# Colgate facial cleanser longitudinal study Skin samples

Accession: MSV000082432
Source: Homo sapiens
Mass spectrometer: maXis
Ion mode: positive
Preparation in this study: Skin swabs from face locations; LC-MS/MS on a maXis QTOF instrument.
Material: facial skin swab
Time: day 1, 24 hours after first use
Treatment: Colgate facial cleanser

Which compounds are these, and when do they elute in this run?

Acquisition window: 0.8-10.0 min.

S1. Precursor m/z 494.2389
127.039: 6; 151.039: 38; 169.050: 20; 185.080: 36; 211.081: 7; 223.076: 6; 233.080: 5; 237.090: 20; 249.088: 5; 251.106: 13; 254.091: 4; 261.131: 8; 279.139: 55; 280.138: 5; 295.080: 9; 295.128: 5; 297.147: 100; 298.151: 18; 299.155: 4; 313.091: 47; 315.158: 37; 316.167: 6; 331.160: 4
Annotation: Likely formula C25H32O9 ([M+NH4]+, ion C25H36NO9+). Retention time: 3.3 min.
Annotated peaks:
316.167 C22H22NO+ loss of C3H14O8
315.158 C19H23O4+ loss of C6H13NO5
313.091 C14H17O8+ loss of C11H19NO
297.147 C19H21O3+ loss of C6H15NO6
295.080 C14H15O7+ loss of C11H21NO2
280.138 C11H22NO7+
261.131 C12H21O6+
251.106 C17H15O2+
237.090 C16H13O2+
233.080 C13H13O4+
223.076 C15H11O2+
211.081 C7H15O7+
185.080 C9H13O4+
169.050 C8H9O4+
151.039 C8H7O3+
127.039 C6H7O3+

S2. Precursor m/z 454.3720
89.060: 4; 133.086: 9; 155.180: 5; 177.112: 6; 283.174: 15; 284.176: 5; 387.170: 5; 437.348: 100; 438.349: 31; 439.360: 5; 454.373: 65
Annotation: Likely formula C23H48O7 ([M+NH4]+, ion C23H52NO7+). Likely class: Organooxygen compounds. Retention time: 5.6 min.
Annotated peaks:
454.373 C23H52NO7+ (precursor)
437.348 C23H49O7+ loss of NH3
283.174 C12H27O7+ loss of C11H25N
177.112 C8H17O4+
155.180 C11H23+
133.086 C6H13O3+
89.060 C4H9O2+
Possible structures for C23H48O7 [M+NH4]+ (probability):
CCCCCCCCCCCOCCOCCOCCOCCOCCOCCO 50%
none of these 50%

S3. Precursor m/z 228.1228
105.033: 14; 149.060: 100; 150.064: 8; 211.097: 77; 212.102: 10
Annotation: Composition C11H18NO4+; not identified further. Likely class: Benzene and substituted derivatives. Retention time: 3.3 min.
Annotated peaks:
211.097 C11H15O4+ loss of NH3
149.060 C9H9O2+ loss of C2H9NO2
105.033 C7H5O+ loss of C4H13NO3

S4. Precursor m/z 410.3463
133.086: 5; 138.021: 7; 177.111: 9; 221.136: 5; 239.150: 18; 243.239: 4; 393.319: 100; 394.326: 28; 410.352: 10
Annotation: Likely formula C21H44O6 ([M+NH4]+, ion C21H48NO6+). Likely class: Organooxygen compounds. Retention time: 5.6 min.
Annotated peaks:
410.352 C21H48NO6+ (precursor)
393.319 C21H45O6+ loss of NH3
239.150 C10H23O6+ loss of C11H25N
Possible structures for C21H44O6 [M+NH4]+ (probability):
2-[2-[2-[2-(2-undecoxyethoxy)ethoxy]ethoxy]ethoxy]ethanol, CCCCCCCCCCCOCCOCCOCCOCCOCCO 45%
CC(C)CCCCCCCCOCCOCCOCCOCCOCCO 9%
CCC(C)CCCCCCCOCCOCCOCCOCCOCCO 7%
CCCCCCCC(C)CCOCCOCCOCCOCCOCCO 4%
none of these 35%

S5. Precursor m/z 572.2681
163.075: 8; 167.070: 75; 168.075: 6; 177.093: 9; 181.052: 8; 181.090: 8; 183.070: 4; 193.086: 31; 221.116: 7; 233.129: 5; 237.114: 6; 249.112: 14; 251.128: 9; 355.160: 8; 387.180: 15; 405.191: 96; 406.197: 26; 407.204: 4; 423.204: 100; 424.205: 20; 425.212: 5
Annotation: Composition C27H42NO12+; not identified further. Likely class: Lignan glycosides. Retention time: 3.0 min.
Annotated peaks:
407.204 C22H31O7+ loss of C5H11NO5
405.191 C22H29O7+ loss of C5H13NO5
355.160 C14H27O10+
251.128 C14H19O4+
249.112 C14H17O4+
221.116 C13H17O3+
193.086 C11H13O3+
167.070 C9H11O3+
163.075 C10H11O2+

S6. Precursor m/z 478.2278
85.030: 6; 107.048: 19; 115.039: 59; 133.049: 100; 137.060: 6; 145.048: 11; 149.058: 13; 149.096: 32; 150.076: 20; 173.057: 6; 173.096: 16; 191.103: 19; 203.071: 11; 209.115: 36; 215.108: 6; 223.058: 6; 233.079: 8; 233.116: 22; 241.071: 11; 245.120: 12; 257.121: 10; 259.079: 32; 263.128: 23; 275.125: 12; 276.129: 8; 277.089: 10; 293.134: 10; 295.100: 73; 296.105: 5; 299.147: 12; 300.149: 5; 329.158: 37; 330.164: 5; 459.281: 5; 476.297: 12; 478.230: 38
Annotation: Composition C21H36NO11+; not identified further. Likely class: Fatty Acyls. Retention time: 2.5 min.
Annotated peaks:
478.230 C21H36NO11+ (precursor)
329.158 C16H25O7+ loss of C5H11NO4
299.147 C15H23O6+ loss of C6H13NO5
295.100 C11H19O9+ loss of C10H17NO2
277.089 C11H17O8+
259.079 C11H15O7+
257.121 C9H21O8+
241.071 C11H13O6+
233.116 C14H17O3+
233.079 C13H13O4+
223.058 C11H11O5+
203.071 C12H11O3+
173.096 C12H13O+
150.076 C5H12NO4+
149.096 C10H13O+
149.058 C9H9O2+
137.060 C8H9O2+
133.049 C5H9O4+
115.039 C5H7O3+
107.048 C7H7O+
85.030 C4H5O2+

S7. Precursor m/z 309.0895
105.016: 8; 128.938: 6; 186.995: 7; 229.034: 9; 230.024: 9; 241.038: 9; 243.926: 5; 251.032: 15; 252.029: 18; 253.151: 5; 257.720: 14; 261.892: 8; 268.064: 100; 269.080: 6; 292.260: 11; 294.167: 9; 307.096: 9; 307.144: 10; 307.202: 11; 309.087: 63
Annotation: Composition C17H14ClN4+; not identified further. Retention time: 9.9 min.
Annotated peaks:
309.087 C17H14ClN4+ (precursor)
268.064 C15H11ClN3+ loss of C2H3N

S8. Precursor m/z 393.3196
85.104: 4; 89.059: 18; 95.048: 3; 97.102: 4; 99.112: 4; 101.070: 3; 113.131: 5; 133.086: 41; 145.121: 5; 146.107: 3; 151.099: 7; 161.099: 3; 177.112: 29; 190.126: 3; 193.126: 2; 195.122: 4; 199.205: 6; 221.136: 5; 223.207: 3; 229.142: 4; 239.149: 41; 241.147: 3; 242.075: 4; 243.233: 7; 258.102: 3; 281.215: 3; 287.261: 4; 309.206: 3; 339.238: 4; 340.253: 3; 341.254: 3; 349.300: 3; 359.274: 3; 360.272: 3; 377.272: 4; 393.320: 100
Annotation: Likely formula C21H44O6 ([M+H]+, ion C21H45O6+). Likely class: Organooxygen compounds. Retention time: 5.6 min.
Annotated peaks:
393.320 C21H45O6+ (precursor)
243.233 C15H31O2+ loss of C6H14O4
239.149 C10H23O6+ loss of C11H22
199.205 C13H27O+ loss of C8H18O5
195.122 C8H19O5+ loss of C13H26O
145.121 C8H17O2+
113.131 C8H17+
97.102 C7H13+
95.048 C6H7O+
Possible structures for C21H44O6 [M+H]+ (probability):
2-[2-[2-[2-(2-undecoxyethoxy)ethoxy]ethoxy]ethoxy]ethanol, CCCCCCCCCCCOCCOCCOCCOCCOCCO 43%
CCCCCCC(C)CCCOCCOCCOCCOCCOCCO 5%
CCCCCCCC(C)CCOCCOCCOCCOCCOCCO 4%
CC(C)CCCCCCCCOCCOCCOCCOCCOCCO 3%
none of these 45%

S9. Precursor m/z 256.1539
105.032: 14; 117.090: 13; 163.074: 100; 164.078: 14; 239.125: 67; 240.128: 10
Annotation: Likely formula C13H18O4 ([M+NH4]+, ion C13H22NO4+). Likely class: Benzene and substituted derivatives. Retention time: 4.1 min.
Annotated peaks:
239.125 C13H19O4+ loss of NH3
163.074 C10H11O2+ loss of C3H11NO2
117.090 C6H13O2+ loss of C7H9NO2
105.032 C7H5O+ loss of C6H17NO3

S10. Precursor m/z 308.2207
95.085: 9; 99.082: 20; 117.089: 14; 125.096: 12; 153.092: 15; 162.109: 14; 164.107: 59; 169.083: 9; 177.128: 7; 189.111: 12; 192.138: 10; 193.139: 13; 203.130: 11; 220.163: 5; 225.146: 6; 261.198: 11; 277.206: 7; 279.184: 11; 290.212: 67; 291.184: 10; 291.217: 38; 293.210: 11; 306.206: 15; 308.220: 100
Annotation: Ion formula probably C18H30NO3+. Retention time: 5.7 min.
Annotated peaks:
308.220 C18H30NO3+ (precursor)
290.212 C18H28NO2+ loss of H2O
192.138 C12H18NO+ loss of C6H12O2
177.128 C12H17O+ loss of C6H13NO2
164.107 C10H14NO+ loss of C8H16O2
153.092 C9H13O2+ loss of C9H17NO
125.096 C8H13O+ loss of C10H17NO2
99.082 C6H11O+
95.085 C7H11+

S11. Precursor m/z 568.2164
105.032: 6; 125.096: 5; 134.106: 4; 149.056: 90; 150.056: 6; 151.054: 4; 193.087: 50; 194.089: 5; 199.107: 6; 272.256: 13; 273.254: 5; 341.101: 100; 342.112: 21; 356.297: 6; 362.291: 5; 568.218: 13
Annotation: Composition C30H34NO10+; not identified further. Likely class: Benzene and substituted derivatives. Retention time: 6.1 min.
Annotated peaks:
568.218 C30H34NO10+ (precursor)
342.112 C22H16NO3+
341.101 C19H17O6+
151.054 C12H7+
125.096 C8H13O+
105.032 C7H5O+

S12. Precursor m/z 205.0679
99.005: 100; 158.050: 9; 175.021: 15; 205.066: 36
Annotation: Composition C6H14NaO6+; not identified further. Likely class: Organooxygen compounds. Retention time: 7.1 min.
Annotated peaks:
205.066 C6H14NaO6+ (precursor)
175.021 C4H8NaO6+ loss of C2H6
99.005 C2H4NaO3+ loss of C4H10O3

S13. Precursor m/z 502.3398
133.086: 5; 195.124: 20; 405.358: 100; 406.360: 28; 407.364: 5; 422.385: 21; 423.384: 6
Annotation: Composition C23H52NO8S+; not identified further. Likely class: Organic sulfuric acids and derivatives. Retention time: 7.3 min.
Annotated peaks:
405.358 C23H49O5+ loss of H3NO3S
133.086 C6H13O3+
